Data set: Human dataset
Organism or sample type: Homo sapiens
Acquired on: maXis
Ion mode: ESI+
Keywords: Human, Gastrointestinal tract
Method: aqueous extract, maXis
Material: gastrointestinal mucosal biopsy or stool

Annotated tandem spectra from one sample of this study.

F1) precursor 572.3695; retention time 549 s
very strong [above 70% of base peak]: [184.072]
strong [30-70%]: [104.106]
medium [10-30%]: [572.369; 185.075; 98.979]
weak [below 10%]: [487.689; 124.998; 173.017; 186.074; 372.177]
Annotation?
Lipid: LPC 22:4 (C30H54NO7P, [M+H]+).
Annotated peaks: 104.106: C5H14NO+; 184.072: C5H15NO4P+; 572.369: precursor

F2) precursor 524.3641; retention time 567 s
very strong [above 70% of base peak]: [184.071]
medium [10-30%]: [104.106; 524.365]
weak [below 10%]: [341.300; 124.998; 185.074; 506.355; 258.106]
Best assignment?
The ion is C26H55NO7P+. Likely class: Glycerophospholipids.
Annotated peaks: 104.106: C5H14NO+; 524.365: precursor

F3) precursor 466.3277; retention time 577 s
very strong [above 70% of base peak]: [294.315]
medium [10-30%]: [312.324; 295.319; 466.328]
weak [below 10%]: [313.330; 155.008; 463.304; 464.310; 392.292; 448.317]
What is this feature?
C23H49NO6P+; most likely C23H48NO6P as [M+H]+. No structure assigned. Likely class: Glycerophospholipids.
Annotated peaks: 294.315: C20H40N+; 312.324: C20H42NO+; 392.292: C20H43NO4P+ loss of C3H6O2; 448.317: C23H47NO5P+ loss of H2O; 466.328: precursor
Candidates for C23H48NO6P [M+H]+, with the chance of each: CCCCCCCCC=CCCCCCCCCNCCOP(=O)(O)OCC(O)CO (in silico) 0.09; none of these 0.91

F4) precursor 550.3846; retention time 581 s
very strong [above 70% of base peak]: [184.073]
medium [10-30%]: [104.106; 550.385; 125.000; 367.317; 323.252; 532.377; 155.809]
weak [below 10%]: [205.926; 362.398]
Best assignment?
lysophosphatidylcholine; LPC 20:1; C28H56NO7P; [M+H]+.
Annotated peaks: 104.106: C5H14NO+; 125.000: C2H6O4P+; 184.073: C5H15NO4P+; 367.317: C23H43O3+; 532.377: C28H55NO6P+ loss of H2O; 550.385: precursor

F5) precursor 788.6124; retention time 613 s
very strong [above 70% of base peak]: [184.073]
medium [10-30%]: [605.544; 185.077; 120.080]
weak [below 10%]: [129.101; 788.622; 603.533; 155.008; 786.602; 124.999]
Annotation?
PC 36:1, C44H86NO8P, [M+H]+; phosphatidylcholine by its class-specific fragments.
Annotated peaks: 124.999: C2H6O4P+; 184.073: C5H15NO4P+; 603.533: C39H71O4+; 788.622: precursor

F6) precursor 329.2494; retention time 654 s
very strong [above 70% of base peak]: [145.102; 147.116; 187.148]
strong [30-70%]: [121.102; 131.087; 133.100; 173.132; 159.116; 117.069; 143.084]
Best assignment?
The ion is C22H33O2+.
Annotated peaks: 117.069: C9H9+; 131.087: C10H11+; 133.100: C10H13+; 145.102: C11H13+; 147.116: C11H15+; 159.116: C12H15+; 173.132: C13H17+; 187.148: C14H19+

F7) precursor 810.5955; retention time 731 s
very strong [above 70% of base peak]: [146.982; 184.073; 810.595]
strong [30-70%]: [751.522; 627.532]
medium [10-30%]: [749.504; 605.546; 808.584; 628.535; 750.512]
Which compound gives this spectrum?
The ion is C44H86NNaO8P+. Likely class: Glycerophospholipids.
Annotated peaks: 146.982: C2H5NaO4P+; 751.522: C41H77NaO8P+ loss of C3H9N; 810.595: precursor

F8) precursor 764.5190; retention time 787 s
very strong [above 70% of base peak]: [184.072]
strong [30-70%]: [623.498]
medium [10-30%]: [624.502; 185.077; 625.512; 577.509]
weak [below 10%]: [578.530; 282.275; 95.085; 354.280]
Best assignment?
The ion is C43H75NO8P+. Likely class: Glycerophospholipids.
Annotated peaks: 95.085: C7H11+; 184.072: C5H15NO4P+; 354.280: C24H36NO+

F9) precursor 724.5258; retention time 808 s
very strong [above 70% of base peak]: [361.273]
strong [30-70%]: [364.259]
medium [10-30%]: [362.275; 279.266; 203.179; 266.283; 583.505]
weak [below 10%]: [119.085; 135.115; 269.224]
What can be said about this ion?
Lipid PE O-36:5 (C41H74NO7P, [M+H]+); chains and positions are not fixed.
Annotated peaks: 119.085: C9H11+; 135.115: C10H15+; 203.179: C15H23+; 266.283: C18H36N+; 279.266: C19H35O+; 361.273: C23H37O3+; 364.259: C18H39NO4P+; 583.505: C39H67O3+

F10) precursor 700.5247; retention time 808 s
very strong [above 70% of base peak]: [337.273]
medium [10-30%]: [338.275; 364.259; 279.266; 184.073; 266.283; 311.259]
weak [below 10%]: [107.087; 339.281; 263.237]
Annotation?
C39H75NO7P+; most likely C39H74NO7P as [M+H]+. No structure assigned. Likely class: Glycerophospholipids.
Annotated peaks: 184.073: C5H15NO4P+; 263.237: C18H31O+; 266.283: C18H36N+; 279.266: C19H35O+; 311.259: C19H35O3+; 337.273: C21H37O3+; 364.259: C18H39NO4P+
